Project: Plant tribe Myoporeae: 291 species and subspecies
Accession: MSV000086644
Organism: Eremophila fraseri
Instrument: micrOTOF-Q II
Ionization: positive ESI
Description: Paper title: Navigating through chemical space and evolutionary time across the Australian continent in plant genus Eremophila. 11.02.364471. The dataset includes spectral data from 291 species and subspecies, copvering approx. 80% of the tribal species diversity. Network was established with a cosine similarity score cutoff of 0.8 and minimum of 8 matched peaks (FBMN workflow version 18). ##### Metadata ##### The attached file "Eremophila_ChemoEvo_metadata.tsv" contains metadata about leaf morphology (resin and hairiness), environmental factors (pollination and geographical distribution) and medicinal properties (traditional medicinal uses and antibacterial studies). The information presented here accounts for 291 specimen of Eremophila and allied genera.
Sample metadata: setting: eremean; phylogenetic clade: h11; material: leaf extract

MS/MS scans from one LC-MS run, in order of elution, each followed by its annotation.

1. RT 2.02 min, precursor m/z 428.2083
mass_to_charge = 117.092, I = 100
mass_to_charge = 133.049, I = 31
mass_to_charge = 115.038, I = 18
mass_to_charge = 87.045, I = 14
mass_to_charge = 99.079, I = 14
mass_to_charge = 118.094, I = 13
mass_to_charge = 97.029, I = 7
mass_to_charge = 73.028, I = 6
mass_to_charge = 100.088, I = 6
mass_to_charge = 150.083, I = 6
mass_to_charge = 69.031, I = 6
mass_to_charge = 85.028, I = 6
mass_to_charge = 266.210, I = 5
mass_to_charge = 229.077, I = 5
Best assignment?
C17H34NO11+; most likely C17H30O11 as [M+NH4]+. No structure assigned. (p = 0.97).
Assigned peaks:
- 133.049: C5H9O4+
- 117.092: C6H13O2+
- 115.038: C5H7O3+
- 99.079: C6H11O+
- 97.029: C5H5O2+
- 87.045: C4H7O2+
- 85.028: C4H5O2+
- 73.028: C3H5O2+

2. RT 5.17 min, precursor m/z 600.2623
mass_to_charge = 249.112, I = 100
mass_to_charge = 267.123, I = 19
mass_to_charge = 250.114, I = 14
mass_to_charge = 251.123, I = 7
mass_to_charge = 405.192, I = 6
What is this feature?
Lyoniresinol 9'-glucoside, COc1cc(C2c3c(cc(OC)c(O)c3OC)CC(CO)C2COC2OC(CO)C(O)C(O)C2O)cc(OC)c1O or a close isomer (C28H38O13, [M+NH4]+). (p = 0.98).
Assigned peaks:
- 267.123: C14H19O5+
- 249.112: C14H17O4+
Structure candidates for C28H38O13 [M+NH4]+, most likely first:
- Lyoniresinol 9'-glucoside, COc1cc(C2c3c(cc(OC)c(O)c3OC)CC(CO)C2COC2OC(CO)C(O)C(O)C2O)cc(OC)c1O 0.28
- Lyoniresinol 9-glucoside, COc1cc(C2c3c(cc(OC)c(O)c3OC)CC(COC3OC(CO)C(O)C(O)C3O)C2CO)cc(OC)c1O 0.17
- something else 0.55

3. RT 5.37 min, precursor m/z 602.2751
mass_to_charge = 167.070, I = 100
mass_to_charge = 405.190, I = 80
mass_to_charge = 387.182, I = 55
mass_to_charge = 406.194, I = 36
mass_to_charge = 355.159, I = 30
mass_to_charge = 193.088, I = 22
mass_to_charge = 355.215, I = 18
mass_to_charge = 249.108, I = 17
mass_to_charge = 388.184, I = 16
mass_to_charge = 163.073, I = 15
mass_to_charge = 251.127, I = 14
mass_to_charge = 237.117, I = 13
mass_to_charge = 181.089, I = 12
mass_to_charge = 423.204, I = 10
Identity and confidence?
Ion formula C28H44NO13+; adduct and structure open. (p = 0.97).
Assigned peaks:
- 405.190: C22H29O7+
- 387.182: C15H31O11+
- 355.159: C14H27O10+
- 251.127: C14H19O4+
- 167.070: C9H11O3+

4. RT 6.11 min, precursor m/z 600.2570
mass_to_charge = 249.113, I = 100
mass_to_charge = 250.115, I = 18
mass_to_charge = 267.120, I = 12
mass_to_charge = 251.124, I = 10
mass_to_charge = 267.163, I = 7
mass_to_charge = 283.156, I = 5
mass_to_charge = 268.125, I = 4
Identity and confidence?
Lyoniresinol 9'-glucoside, COc1cc(C2c3c(cc(OC)c(O)c3OC)CC(CO)C2COC2OC(CO)C(O)C(O)C2O)cc(OC)c1O or a close isomer (C28H38O13, [M+NH4]+). (p = 0.97).
Assigned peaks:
- 267.120: C14H19O5+
- 249.113: C14H17O4+
Structure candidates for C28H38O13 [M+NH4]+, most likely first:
- Lyoniresinol 9'-glucoside, COc1cc(C2c3c(cc(OC)c(O)c3OC)CC(CO)C2COC2OC(CO)C(O)C(O)C2O)cc(OC)c1O 0.28
- Lyoniresinol 9-glucoside, COc1cc(C2c3c(cc(OC)c(O)c3OC)CC(COC3OC(CO)C(O)C(O)C3O)C2CO)cc(OC)c1O 0.17
- something else 0.55

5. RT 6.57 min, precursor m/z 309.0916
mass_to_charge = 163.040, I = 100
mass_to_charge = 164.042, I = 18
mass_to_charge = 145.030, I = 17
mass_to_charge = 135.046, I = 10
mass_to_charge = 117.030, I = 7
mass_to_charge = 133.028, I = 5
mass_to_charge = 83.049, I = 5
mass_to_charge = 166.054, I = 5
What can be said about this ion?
Ion formula C15H17O7+; adduct and structure open. Likely class: Cinnamic acids and derivatives. (p = 1.00).
Assigned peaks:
- 163.040: C9H7O3+
- 135.046: C8H7O2+
- 133.028: C8H5O2+
- 83.049: C5H7O+

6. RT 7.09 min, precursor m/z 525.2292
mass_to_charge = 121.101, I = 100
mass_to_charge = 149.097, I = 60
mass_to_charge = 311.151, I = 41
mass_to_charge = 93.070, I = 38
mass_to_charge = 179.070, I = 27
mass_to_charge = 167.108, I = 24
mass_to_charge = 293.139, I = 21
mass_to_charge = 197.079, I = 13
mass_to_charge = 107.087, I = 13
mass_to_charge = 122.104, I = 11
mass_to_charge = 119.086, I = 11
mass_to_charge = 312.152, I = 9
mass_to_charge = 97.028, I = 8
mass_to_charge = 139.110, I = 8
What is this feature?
Ion formula C26H37O11+; adduct and structure open. (p = 1.00).
Assigned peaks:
- 311.151: C16H23O6+
- 293.139: C16H21O5+
- 197.079: C10H13O4+
- 179.070: C10H11O3+
- 167.108: C10H15O2+
- 149.097: C10H13O+
- 139.110: C9H15O+
- 121.101: C9H13+
- 119.086: C9H11+
- 97.028: C5H5O2+
- 93.070: C7H9+

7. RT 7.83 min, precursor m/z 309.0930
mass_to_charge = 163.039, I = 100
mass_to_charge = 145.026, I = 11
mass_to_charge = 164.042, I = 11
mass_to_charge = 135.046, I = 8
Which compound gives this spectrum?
Ion formula C15H17O7+; adduct and structure open. Likely class: Cinnamic acids and derivatives. (p = 1.00).
Assigned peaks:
- 163.039: C9H7O3+

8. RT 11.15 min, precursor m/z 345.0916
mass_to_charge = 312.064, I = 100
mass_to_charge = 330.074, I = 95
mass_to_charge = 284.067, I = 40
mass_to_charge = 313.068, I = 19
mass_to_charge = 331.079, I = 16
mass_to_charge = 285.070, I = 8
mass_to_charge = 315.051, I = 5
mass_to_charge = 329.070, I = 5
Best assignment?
C18H17O7+; most likely C18H16O7 as [M+H]+. No structure assigned. Likely class: Flavonoids. (p = 0.99).
Assigned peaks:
- 315.051: C16H11O7+ (loss of C2H6)
Structure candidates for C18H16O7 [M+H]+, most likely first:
- Cirsilineol, COc1cc(-c2cc(=O)c3c(O)c(OC)c(OC)cc3o2)ccc1O 0.43
- Eupatorin, COc1ccc(-c2cc(=O)c3c(O)c(OC)c(OC)cc3o2)cc1O 0.21
- something else 0.36

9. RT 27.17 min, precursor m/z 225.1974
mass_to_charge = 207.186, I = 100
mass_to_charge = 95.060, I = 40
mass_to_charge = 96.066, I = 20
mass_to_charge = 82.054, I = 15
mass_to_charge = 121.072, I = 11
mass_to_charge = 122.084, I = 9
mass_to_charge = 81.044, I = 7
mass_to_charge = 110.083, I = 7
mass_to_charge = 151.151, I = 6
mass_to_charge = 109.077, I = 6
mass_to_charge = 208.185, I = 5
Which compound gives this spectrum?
C13H25N2O+; most likely C13H24N2O as [M+H]+. No structure assigned. (p = 0.98).
Assigned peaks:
- 207.186: C13H23N2+ (loss of H2O)
- 109.077: C6H9N2+
- 95.060: C5H7N2+
- 81.044: C4H5N2+
Structure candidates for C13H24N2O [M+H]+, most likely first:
- 1-(1H-imidazol-2-yl)decan-1-ol, CCCCCCCCCC(O)c1ncc[nH]1 0.31
- something else 0.69
